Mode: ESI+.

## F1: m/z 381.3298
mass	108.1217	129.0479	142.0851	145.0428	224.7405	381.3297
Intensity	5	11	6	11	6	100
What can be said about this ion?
No annotation. Retention time: 10.3 min.

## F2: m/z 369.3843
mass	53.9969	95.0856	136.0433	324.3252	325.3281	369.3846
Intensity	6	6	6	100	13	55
label	-	C7H11+	-	C21H42NO+ (loss of C2H7N)	-	C23H49N2O+ precursor
Which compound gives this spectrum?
The ion is C23H49N2O+. (p = 1.00). Retention time: 10.4 min.
Chance of each structure for C23H48N2O [M+H]+: 0.21 Stearamidopropyl dimethylamine, CCCCCCCCCCCCCCCCCC(=O)NCCCN(C)C | 0.08 N-[3-(dimethylamino)propyl]-16-methylheptadecanamide, CC(C)CCCCCCCCCCCCCCC(=O)NCCCN(C)C | 0.03 N-[1-(dimethylamino)propan-2-yl]octadecanamide, CCCCCCCCCCCCCCCCCC(=O)NC(C)CN(C)C | 0.68 none of these

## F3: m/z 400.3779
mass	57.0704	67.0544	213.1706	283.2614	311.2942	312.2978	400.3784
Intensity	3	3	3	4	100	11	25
label	-	-	-	-	C20H39O2+ (loss of C4H11NO)	-	C24H50NO3+ precursor
What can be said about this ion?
The ion is C24H50NO3+. (p = 0.98). Retention time: 10.5 min.
Chance of each structure for C24H50NO3 [M]+: 0.25 2-hydroxyethyl-dimethyl-(2-octadecanoyloxyethyl)azanium, CCCCCCCCCCCCCCCCCC(=O)OCC[N+](C)(C)CCO | 0.75 none of these

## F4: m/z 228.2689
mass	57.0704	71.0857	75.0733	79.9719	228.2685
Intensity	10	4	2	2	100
label	C4H9+	C5H11+	-	-	C15H34N+ precursor
Best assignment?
The ion is C15H34N+. Likely class: Organonitrogen compounds. (p = 1.00). Retention time: 10.6 min.

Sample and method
Instrument: Q Exactive
Study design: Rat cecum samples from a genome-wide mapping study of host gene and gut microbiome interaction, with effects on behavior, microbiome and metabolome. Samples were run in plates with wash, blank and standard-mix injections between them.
Run type: blank
Method: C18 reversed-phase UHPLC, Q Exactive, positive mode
Title: SEED - Rat Cecum
Tags: SEED, CMI, rat, cecum
